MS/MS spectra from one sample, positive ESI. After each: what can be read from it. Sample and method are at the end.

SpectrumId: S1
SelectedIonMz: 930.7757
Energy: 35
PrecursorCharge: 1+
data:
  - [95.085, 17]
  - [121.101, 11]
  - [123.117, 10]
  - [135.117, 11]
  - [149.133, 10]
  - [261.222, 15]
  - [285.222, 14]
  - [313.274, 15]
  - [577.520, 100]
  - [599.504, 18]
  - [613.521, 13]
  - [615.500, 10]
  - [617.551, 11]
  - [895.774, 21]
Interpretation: Composition C55H105NNaO8+; not identified further. Another ion of the same compound would help confirm this. tR 10.7 min.
Annotated peaks: 617.551: C40H73O4+ | 577.520: C37H69O4+ | 313.274: C19H37O3+ | 285.222: C20H29O+ | 261.222: C18H29O+ | 149.133: C11H17+ | 135.117: C10H15+ | 123.117: C9H15+ | 121.101: C9H13+ | 95.085: C7H11+

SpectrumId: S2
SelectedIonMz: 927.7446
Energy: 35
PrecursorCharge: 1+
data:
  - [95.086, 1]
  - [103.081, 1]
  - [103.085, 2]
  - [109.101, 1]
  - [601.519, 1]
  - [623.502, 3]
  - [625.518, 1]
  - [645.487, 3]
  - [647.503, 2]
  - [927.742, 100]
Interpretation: Likely formula C59H100O6 ([M+Na]+, ion C59H100NaO6+). Likely class: Glycerolipids. tR 11.9 min.
Annotated peaks: 927.742: C59H100NaO6+ (precursor) | 601.519: C39H69O4+ | 109.101: C8H13+ | 95.086: C7H11+

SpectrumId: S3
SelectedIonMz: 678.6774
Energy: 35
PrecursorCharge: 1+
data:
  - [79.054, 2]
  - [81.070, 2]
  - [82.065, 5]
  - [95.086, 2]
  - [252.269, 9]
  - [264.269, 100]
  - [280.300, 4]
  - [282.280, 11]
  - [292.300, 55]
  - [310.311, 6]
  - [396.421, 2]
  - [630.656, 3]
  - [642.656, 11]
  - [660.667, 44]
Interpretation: ceramide; Cer 44:1;O2; C44H87NO3; [M+H]+. tR 11.0 min.
Annotated peaks: 660.667: C44H86NO2+ | 642.656: C44H84NO+ | 310.311: C20H40NO+ | 292.300: C20H38N+ | 282.280: C18H36NO+ | 264.269: C18H34N+ | 252.269: C17H34N+ | 82.065: C5H8N+

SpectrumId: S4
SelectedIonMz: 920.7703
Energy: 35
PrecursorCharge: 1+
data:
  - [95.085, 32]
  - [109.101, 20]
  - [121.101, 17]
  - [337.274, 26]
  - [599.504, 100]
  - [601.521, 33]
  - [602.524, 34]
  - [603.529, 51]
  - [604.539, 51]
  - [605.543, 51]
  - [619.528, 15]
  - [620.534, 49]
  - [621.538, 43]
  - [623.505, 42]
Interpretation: Tentative composition C59H102NO6+. tR 11.5 min.
Annotated peaks: 623.505: C41H67O4+ | 619.528: C39H71O5+ | 601.521: C39H69O4+ | 599.504: C39H67O4+ | 337.274: C21H37O3+ | 121.101: C9H13+ | 109.101: C8H13+ | 95.085: C7H11+

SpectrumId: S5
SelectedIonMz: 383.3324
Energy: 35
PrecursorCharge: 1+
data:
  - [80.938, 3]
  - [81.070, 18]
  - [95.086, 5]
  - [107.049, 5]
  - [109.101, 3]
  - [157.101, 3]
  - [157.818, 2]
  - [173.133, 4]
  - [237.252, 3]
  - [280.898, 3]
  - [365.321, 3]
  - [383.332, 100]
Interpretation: Composition C27H43O+; not identified further. Likely class: Steroids and steroid derivatives. tR 10.8 min.
Annotated peaks: 383.332: C27H43O+ (precursor) | 365.321: C27H41+ | 173.133: C13H17+ | 157.101: C12H13+ | 109.101: C8H13+ | 107.049: C7H7O+ | 95.086: C7H11+ | 81.070: C6H9+

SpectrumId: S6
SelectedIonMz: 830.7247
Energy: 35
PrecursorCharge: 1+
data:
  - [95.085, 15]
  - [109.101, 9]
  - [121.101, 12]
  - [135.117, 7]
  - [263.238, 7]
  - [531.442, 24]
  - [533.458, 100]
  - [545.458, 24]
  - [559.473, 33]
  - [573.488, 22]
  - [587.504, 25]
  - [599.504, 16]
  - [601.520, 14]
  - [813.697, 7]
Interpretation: [M+NH4]+ of TG 49:4, C52H92O6 (rule-based lipid annotation). tR 11.3 min.
Annotated peaks: 813.697: C52H93O6+ | 601.520: C39H69O4+ | 599.504: C39H67O4+ | 587.504: C38H67O4+ | 573.488: C37H65O4+ | 559.473: C36H63O4+ | 545.458: C35H61O4+ | 533.458: C34H61O4+ | 531.442: C34H59O4+ | 263.238: C18H31O+ | 135.117: C10H15+ | 121.101: C9H13+ | 109.101: C8H13+ | 95.085: C7H11+

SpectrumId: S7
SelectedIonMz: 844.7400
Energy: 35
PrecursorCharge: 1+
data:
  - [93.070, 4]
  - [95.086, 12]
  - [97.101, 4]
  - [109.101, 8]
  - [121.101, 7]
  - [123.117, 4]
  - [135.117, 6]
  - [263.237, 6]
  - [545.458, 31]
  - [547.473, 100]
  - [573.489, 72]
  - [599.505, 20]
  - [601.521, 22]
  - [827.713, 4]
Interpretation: Lipid: TG 50:4 (C53H94O6, [M+NH4]+). tR 11.6 min.
Annotated peaks: 601.521: C39H69O4+ | 599.505: C39H67O4+ | 573.489: C37H65O4+ | 547.473: C35H63O4+ | 545.458: C35H61O4+ | 263.237: C18H31O+ | 135.117: C10H15+ | 121.101: C9H13+ | 109.101: C8H13+ | 95.086: C7H11+

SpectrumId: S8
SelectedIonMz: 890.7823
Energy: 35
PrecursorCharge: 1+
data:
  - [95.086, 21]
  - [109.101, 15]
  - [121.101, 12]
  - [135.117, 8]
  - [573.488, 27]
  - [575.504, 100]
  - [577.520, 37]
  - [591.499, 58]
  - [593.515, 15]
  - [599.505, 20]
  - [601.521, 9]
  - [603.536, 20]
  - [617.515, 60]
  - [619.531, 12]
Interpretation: Likely formula C55H100O7 ([M+NH4]+, ion C55H104NO7+). Likely class: Glycerolipids. tR 11.1 min.
Annotated peaks: 619.531: C39H71O5+ | 617.515: C39H69O5+ | 603.536: C39H71O4+ | 601.521: C39H69O4+ | 593.515: C37H69O5+ | 591.499: C37H67O5+ | 577.520: C37H69O4+ | 575.504: C37H67O4+ | 573.488: C37H65O4+ | 135.117: C10H15+ | 121.101: C9H13+ | 109.101: C8H13+ | 95.086: C7H11+

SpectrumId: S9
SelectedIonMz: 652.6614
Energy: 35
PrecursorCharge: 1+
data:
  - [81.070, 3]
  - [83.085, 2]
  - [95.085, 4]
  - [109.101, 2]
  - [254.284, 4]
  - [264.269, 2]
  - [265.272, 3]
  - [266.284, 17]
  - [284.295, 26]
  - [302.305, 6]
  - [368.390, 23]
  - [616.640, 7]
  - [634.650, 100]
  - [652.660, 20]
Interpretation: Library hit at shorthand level: Cer 42:0;O2 | C42H85NO3 | [M+H]+. Belongs to ceramide. tR 10.7 min.
Annotated peaks: 652.660: C42H86NO3+ (precursor) | 634.650: C42H84NO2+ | 616.640: C42H82NO+ | 368.390: C24H50NO+ | 302.305: C18H40NO2+ | 284.295: C18H38NO+ | 266.284: C18H36N+ | 254.284: C17H36N+ | 109.101: C8H13+ | 95.085: C7H11+

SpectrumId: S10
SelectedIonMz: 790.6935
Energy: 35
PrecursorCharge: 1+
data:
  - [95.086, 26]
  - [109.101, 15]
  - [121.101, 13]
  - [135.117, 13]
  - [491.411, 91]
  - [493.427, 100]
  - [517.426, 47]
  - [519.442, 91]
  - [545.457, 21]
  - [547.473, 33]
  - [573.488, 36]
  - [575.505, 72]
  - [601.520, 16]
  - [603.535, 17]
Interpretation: Level 3: TG 46:3 | C49H88O6 | [M+NH4]+. tR 11.1 min.
Annotated peaks: 603.535: C39H71O4+ | 601.520: C39H69O4+ | 575.505: C37H67O4+ | 573.488: C37H65O4+ | 547.473: C35H63O4+ | 545.457: C35H61O4+ | 519.442: C33H59O4+ | 517.426: C33H57O4+ | 493.427: C31H57O4+ | 491.411: C31H55O4+ | 135.117: C10H15+ | 121.101: C9H13+ | 109.101: C8H13+ | 95.086: C7H11+

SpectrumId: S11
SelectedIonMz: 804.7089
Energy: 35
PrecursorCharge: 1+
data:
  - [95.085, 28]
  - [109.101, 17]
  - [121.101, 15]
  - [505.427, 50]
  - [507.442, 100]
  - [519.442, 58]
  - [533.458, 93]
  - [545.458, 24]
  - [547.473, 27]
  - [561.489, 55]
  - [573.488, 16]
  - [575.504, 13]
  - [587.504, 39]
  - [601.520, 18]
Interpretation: [M+NH4]+ of TG 47:3, C50H90O6 (rule-based lipid annotation). tR 11.3 min.
Annotated peaks: 601.520: C39H69O4+ | 587.504: C38H67O4+ | 575.504: C37H67O4+ | 573.488: C37H65O4+ | 561.489: C36H65O4+ | 547.473: C35H63O4+ | 545.458: C35H61O4+ | 533.458: C34H61O4+ | 519.442: C33H59O4+ | 507.442: C32H59O4+ | 505.427: C32H57O4+ | 121.101: C9H13+ | 109.101: C8H13+ | 95.085: C7H11+

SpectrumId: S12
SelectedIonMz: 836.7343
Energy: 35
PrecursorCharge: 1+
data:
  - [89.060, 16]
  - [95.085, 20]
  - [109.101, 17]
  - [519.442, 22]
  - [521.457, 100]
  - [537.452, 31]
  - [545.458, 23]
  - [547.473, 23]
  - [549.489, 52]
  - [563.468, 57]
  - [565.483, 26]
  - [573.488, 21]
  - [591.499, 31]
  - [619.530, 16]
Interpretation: Composition C51H98NO7+; not identified further. Likely class: Glycerolipids. tR 10.6 min.
Annotated peaks: 619.530: C39H71O5+ | 591.499: C37H67O5+ | 565.483: C35H65O5+ | 563.468: C35H63O5+ | 549.489: C35H65O4+ | 547.473: C35H63O4+ | 537.452: C33H61O5+ | 521.457: C33H61O4+ | 519.442: C33H59O4+ | 109.101: C8H13+ | 95.085: C7H11+

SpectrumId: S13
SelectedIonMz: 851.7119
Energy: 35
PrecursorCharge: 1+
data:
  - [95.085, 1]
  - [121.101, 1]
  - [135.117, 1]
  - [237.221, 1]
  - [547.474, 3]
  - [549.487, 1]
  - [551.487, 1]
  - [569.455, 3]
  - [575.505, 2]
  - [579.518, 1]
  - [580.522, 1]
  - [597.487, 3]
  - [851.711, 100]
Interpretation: Likely formula C53H96O6 ([M+Na]+, ion C53H96NaO6+). Likely class: Glycerolipids. tR 11.9 min.
Annotated peaks: 851.711: C53H96NaO6+ (precursor) | 580.522: C40H68O2+• | 575.505: C37H67O4+ | 547.474: C35H63O4+ | 237.221: C16H29O+ | 135.117: C10H15+ | 121.101: C9H13+ | 95.085: C7H11+

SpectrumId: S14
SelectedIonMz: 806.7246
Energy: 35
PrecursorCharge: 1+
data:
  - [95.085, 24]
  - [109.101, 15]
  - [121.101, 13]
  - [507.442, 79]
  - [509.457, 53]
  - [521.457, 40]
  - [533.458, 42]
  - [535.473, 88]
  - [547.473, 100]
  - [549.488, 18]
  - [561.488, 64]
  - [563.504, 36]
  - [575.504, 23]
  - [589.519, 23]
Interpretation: triacylglycerol; TG 47:2; C50H92O6; [M+NH4]+. tR 11.7 min.
Annotated peaks: 589.519: C38H69O4+ | 575.504: C37H67O4+ | 563.504: C36H67O4+ | 561.488: C36H65O4+ | 549.488: C35H65O4+ | 547.473: C35H63O4+ | 535.473: C34H63O4+ | 533.458: C34H61O4+ | 521.457: C33H61O4+ | 509.457: C32H61O4+ | 507.442: C32H59O4+ | 121.101: C9H13+ | 109.101: C8H13+ | 95.085: C7H11+

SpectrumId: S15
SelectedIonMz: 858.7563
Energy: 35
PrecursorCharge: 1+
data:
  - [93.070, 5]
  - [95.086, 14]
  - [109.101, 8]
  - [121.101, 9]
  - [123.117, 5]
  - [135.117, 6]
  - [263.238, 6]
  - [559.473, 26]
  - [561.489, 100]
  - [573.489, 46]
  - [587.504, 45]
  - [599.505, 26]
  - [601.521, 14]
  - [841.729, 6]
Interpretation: triacylglycerol; TG 51:4; C54H96O6; [M+NH4]+. tR 11.8 min.
Annotated peaks: 841.729: C54H97O6+ | 601.521: C39H69O4+ | 599.505: C39H67O4+ | 587.504: C38H67O4+ | 573.489: C37H65O4+ | 561.489: C36H65O4+ | 559.473: C36H63O4+ | 263.238: C18H31O+ | 135.117: C10H15+ | 123.117: C9H15+ | 121.101: C9H13+ | 109.101: C8H13+ | 95.086: C7H11+ | 93.070: C7H9+

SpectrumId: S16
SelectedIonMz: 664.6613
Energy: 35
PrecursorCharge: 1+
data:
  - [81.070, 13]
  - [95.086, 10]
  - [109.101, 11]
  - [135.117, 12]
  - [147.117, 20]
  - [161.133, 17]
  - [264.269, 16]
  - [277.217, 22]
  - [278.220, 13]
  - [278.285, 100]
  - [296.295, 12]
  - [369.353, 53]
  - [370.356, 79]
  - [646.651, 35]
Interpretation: Likely formula C43H85NO3 ([M+H]+, ion C43H86NO3+). tR 10.7 min.
Annotated peaks: 646.651: C43H84NO2+ | 296.295: C19H38NO+ | 278.285: C19H36N+ | 277.217: C18H29O2+ | 264.269: C18H34N+ | 161.133: C12H17+ | 147.117: C11H15+ | 135.117: C10H15+ | 109.101: C8H13+ | 95.086: C7H11+ | 81.070: C6H9+

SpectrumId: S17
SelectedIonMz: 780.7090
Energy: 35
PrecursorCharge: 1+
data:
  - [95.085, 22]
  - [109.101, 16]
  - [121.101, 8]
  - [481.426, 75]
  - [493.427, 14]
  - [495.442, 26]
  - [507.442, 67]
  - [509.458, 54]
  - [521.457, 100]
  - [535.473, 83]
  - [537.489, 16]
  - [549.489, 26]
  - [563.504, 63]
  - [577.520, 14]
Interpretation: triacylglycerol; TG 45:1; C48H90O6; [M+NH4]+. tR 11.7 min.
Annotated peaks: 577.520: C37H69O4+ | 563.504: C36H67O4+ | 549.489: C35H65O4+ | 537.489: C34H65O4+ | 535.473: C34H63O4+ | 521.457: C33H61O4+ | 509.458: C32H61O4+ | 507.442: C32H59O4+ | 495.442: C31H59O4+ | 493.427: C31H57O4+ | 481.426: C30H57O4+ | 121.101: C9H13+ | 109.101: C8H13+ | 95.085: C7H11+

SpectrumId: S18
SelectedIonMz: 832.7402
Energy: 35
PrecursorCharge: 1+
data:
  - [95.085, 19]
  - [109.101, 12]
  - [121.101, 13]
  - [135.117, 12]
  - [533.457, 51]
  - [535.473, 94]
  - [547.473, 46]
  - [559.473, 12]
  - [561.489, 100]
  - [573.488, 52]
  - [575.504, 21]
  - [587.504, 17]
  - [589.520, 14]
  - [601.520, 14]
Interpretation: [M+NH4]+ of TG 49:3, C52H94O6 (rule-based lipid annotation). tR 11.8 min.
Annotated peaks: 601.520: C39H69O4+ | 589.520: C38H69O4+ | 587.504: C38H67O4+ | 575.504: C37H67O4+ | 573.488: C37H65O4+ | 561.489: C36H65O4+ | 559.473: C36H63O4+ | 547.473: C35H63O4+ | 535.473: C34H63O4+ | 533.457: C34H61O4+ | 135.117: C10H15+ | 121.101: C9H13+ | 109.101: C8H13+ | 95.085: C7H11+

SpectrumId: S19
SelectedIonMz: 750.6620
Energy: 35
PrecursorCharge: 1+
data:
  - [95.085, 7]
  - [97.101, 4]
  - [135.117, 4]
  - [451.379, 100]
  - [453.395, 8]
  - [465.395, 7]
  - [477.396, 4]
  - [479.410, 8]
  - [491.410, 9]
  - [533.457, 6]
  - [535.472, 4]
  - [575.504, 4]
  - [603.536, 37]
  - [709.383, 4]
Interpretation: Level 3: TG 43:2 | C46H84O6 | [M+NH4]+. tR 10.8 min.
Annotated peaks: 603.536: C39H71O4+ | 575.504: C37H67O4+ | 535.472: C34H63O4+ | 533.457: C34H61O4+ | 491.410: C31H55O4+ | 479.410: C30H55O4+ | 465.395: C29H53O4+ | 453.395: C28H53O4+ | 451.379: C28H51O4+ | 135.117: C10H15+ | 97.101: C7H13+ | 95.085: C7H11+

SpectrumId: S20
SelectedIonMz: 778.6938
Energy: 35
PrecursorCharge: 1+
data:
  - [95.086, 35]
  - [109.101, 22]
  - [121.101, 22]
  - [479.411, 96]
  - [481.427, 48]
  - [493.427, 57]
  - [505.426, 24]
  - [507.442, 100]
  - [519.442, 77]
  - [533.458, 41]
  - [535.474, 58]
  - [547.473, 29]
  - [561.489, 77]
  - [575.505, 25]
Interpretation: [M+NH4]+ of TG 45:2, C48H88O6 (rule-based lipid annotation). tR 11.2 min.
Annotated peaks: 575.505: C37H67O4+ | 561.489: C36H65O4+ | 547.473: C35H63O4+ | 535.474: C34H63O4+ | 533.458: C34H61O4+ | 519.442: C33H59O4+ | 507.442: C32H59O4+ | 505.426: C32H57O4+ | 493.427: C31H57O4+ | 481.427: C30H57O4+ | 479.411: C30H55O4+ | 121.101: C9H13+ | 109.101: C8H13+ | 95.086: C7H11+

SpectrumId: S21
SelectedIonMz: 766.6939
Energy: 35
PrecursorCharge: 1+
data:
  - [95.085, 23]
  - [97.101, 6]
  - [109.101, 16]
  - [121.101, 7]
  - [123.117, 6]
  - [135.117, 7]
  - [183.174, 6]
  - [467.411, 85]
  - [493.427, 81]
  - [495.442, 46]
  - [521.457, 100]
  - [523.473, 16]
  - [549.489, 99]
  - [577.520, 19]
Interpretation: triacylglycerol; TG 44:1; C47H88O6; [M+NH4]+. Sum composition; the individual chains are not resolved. tR 11.5 min.
Annotated peaks: 577.520: C37H69O4+ | 549.489: C35H65O4+ | 523.473: C33H63O4+ | 521.457: C33H61O4+ | 495.442: C31H59O4+ | 493.427: C31H57O4+ | 467.411: C29H55O4+ | 183.174: C12H23O+ | 135.117: C10H15+ | 123.117: C9H15+ | 121.101: C9H13+ | 109.101: C8H13+ | 97.101: C7H13+ | 95.085: C7H11+

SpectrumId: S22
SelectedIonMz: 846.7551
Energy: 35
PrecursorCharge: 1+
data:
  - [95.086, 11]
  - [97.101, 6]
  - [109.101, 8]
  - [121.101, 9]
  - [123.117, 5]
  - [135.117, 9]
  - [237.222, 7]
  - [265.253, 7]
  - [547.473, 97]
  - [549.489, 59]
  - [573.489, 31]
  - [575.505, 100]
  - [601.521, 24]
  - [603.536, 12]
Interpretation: Lipid: TG 50:3 (C53H96O6, [M+NH4]+). tR 12.0 min.
Annotated peaks: 603.536: C39H71O4+ | 601.521: C39H69O4+ | 575.505: C37H67O4+ | 573.489: C37H65O4+ | 549.489: C35H65O4+ | 547.473: C35H63O4+ | 265.253: C18H33O+ | 237.222: C16H29O+ | 135.117: C10H15+ | 123.117: C9H15+ | 121.101: C9H13+ | 109.101: C8H13+ | 97.101: C7H13+ | 95.086: C7H11+

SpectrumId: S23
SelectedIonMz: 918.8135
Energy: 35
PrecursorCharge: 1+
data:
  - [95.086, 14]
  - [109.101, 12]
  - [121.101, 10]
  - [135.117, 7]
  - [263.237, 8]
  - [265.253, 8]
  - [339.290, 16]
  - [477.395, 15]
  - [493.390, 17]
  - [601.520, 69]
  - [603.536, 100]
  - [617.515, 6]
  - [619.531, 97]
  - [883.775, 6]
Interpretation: Likely formula C57H104O7 ([M+NH4]+, ion C57H108NO7+). Likely class: Glycerolipids. tR 11.5 min.
Annotated peaks: 883.775: C57H103O6+ | 619.531: C39H71O5+ | 617.515: C39H69O5+ | 603.536: C39H71O4+ | 601.520: C39H69O4+ | 493.390: C30H53O5+ | 477.395: C30H53O4+ | 339.290: C21H39O3+ | 265.253: C18H33O+ | 263.237: C18H31O+ | 135.117: C10H15+ | 121.101: C9H13+ | 109.101: C8H13+ | 95.086: C7H11+

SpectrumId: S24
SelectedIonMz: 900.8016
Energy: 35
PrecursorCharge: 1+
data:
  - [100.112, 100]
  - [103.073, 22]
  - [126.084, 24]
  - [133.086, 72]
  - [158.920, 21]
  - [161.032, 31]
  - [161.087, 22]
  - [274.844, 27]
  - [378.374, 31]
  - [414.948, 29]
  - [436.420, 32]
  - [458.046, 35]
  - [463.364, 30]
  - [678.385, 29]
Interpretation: Composition C57H106NO6+; not identified further. tR 12.0 min.
Annotated peaks: 463.364: C28H49NO4+• | 378.374: C25H48NO+ | 100.112: C6H14N+

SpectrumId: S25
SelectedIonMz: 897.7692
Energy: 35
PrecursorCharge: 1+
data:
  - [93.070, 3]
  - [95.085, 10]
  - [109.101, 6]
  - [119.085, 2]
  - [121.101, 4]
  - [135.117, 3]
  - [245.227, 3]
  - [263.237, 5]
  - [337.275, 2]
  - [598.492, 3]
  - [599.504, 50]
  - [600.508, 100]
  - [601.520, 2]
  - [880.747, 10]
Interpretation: Ion C56H101N2O6+; neutral C56H97NO6, RDBE 9; structure open. tR 11.6 min.
Annotated peaks: 599.504: C39H67O4+ | 263.237: C18H31O+ | 109.101: C8H13+ | 95.085: C7H11+

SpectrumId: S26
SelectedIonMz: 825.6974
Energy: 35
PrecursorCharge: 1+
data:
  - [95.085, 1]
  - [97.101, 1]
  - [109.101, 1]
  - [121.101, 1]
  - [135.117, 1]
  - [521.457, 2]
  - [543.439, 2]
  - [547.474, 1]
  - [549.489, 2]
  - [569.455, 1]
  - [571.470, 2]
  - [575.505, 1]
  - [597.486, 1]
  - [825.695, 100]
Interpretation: Likely formula C51H94O6 ([M+Na]+, ion C51H94NaO6+). tR 11.9 min.
Annotated peaks: 825.695: C51H94NaO6+ (precursor) | 597.486: C37H66NaO4+ | 575.505: C37H67O4+ | 569.455: C35H62NaO4+ | 549.489: C35H65O4+ | 547.474: C35H63O4+ | 521.457: C33H61O4+ | 135.117: C10H15+ | 121.101: C9H13+ | 109.101: C8H13+ | 97.101: C7H13+ | 95.085: C7H11+

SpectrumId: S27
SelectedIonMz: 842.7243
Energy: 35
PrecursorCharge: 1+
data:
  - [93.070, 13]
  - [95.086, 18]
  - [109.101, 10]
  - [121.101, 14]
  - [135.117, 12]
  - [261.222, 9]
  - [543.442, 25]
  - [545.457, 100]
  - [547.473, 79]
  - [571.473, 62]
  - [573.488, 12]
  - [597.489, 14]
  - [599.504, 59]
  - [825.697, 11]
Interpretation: Level 3: TG 50:5 | C53H92O6 | [M+NH4]+. Sum composition; the individual chains are not resolved. tR 11.2 min.
Annotated peaks: 825.697: C53H93O6+ | 599.504: C39H67O4+ | 597.489: C39H65O4+ | 573.488: C37H65O4+ | 571.473: C37H63O4+ | 547.473: C35H63O4+ | 545.457: C35H61O4+ | 543.442: C35H59O4+ | 261.222: C18H29O+ | 135.117: C10H15+ | 121.101: C9H13+ | 109.101: C8H13+ | 95.086: C7H11+ | 93.070: C7H9+

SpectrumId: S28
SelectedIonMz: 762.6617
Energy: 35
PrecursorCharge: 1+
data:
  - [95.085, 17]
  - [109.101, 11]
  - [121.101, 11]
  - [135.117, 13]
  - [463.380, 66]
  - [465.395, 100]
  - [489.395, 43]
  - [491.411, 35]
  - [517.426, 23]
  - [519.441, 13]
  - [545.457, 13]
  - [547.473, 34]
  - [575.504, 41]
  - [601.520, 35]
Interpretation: Lipid: TG 44:3 (C47H84O6, [M+NH4]+). tR 10.6 min.
Annotated peaks: 601.520: C39H69O4+ | 575.504: C37H67O4+ | 547.473: C35H63O4+ | 545.457: C35H61O4+ | 519.441: C33H59O4+ | 517.426: C33H57O4+ | 491.411: C31H55O4+ | 489.395: C31H53O4+ | 465.395: C29H53O4+ | 463.380: C29H51O4+ | 135.117: C10H15+ | 121.101: C9H13+ | 109.101: C8H13+ | 95.085: C7H11+

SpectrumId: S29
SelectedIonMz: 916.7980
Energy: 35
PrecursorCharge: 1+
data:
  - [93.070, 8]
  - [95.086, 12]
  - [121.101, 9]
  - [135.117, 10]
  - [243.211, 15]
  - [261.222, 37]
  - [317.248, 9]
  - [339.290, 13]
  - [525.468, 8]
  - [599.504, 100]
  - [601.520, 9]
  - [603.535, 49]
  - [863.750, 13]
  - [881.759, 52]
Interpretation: C57H102O7, [M+NH4]+: TG 54:4;O or an isomer (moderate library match). Compound class: triacylglycerol. tR 10.6 min.
Annotated peaks: 881.759: C57H101O6+ | 863.750: C57H99O5+ | 601.520: C39H69O4+ | 599.504: C39H67O4+ | 339.290: C21H39O3+ | 261.222: C18H29O+ | 243.211: C18H27+ | 135.117: C10H15+

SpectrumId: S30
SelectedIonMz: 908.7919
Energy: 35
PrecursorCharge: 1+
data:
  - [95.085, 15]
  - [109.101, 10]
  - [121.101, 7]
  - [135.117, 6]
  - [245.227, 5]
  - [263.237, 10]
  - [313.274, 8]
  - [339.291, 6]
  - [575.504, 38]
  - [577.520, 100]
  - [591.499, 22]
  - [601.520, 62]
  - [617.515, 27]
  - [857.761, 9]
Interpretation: Tentative composition C55H106NO8+. tR 10.8 min.
Annotated peaks: 591.499: C37H67O5+ | 577.520: C37H69O4+ | 575.504: C37H67O4+ | 339.291: C21H39O3+ | 313.274: C19H37O3+ | 263.237: C18H31O+ | 245.227: C18H29+ | 135.117: C10H15+ | 121.101: C9H13+ | 109.101: C8H13+ | 95.085: C7H11+

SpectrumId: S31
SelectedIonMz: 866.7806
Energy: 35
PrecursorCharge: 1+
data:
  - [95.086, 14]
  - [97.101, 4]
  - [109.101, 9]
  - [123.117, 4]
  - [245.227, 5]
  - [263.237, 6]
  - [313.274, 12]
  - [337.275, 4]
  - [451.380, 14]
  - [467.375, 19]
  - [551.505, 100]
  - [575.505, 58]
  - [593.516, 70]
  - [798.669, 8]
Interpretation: Tentative composition C53H104NO7+. tR 11.5 min.
Annotated peaks: 593.516: C37H69O5+ | 551.505: C35H67O4+ | 467.375: C28H51O5+ | 451.380: C28H51O4+ | 313.274: C19H37O3+ | 263.237: C18H31O+ | 245.227: C18H29+ | 123.117: C9H15+ | 109.101: C8H13+ | 95.086: C7H11+

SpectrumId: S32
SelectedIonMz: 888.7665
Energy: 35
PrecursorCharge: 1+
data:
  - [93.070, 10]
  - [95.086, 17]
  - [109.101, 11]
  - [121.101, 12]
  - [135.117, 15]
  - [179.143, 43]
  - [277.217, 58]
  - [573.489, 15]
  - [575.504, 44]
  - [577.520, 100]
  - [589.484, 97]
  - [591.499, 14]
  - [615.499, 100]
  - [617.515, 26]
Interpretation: Likely formula C55H98O7 ([M+NH4]+, ion C55H102NO7+). Likely class: Glycerolipids. tR 10.7 min.
Annotated peaks: 617.515: C39H69O5+ | 615.499: C39H67O5+ | 591.499: C37H67O5+ | 589.484: C37H65O5+ | 577.520: C37H69O4+ | 575.504: C37H67O4+ | 573.489: C37H65O4+ | 277.217: C18H29O2+ | 179.143: C12H19O+ | 135.117: C10H15+ | 121.101: C9H13+ | 109.101: C8H13+ | 95.086: C7H11+ | 93.070: C7H9+

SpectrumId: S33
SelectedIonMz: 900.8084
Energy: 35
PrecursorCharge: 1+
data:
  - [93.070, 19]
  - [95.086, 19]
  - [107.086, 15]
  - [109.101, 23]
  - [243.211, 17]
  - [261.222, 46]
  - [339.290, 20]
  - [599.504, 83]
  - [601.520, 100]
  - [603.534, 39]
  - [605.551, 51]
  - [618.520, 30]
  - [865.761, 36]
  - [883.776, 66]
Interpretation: Likely formula C57H102O6 ([M+NH4]+, ion C57H106NO6+). tR 11.0 min.
Annotated peaks: 883.776: C57H103O6+ | 618.520: C39H70O5+• | 605.551: C39H73O4+ | 603.534: C39H71O4+ | 601.520: C39H69O4+ | 599.504: C39H67O4+ | 339.290: C21H39O3+ | 261.222: C18H29O+ | 243.211: C18H27+ | 109.101: C8H13+ | 107.086: C8H11+ | 95.086: C7H11+ | 93.070: C7H9+

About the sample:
Source: Homo sapiens
Mass spectrometer: Obitrap ID-X Tribrid
Time: 2-10 days (fresh, pre-placement)
Method: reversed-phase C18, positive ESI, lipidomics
Material: tibial bone
Clinical group: deceased body donor
Decomposition stage: Fresh
Study: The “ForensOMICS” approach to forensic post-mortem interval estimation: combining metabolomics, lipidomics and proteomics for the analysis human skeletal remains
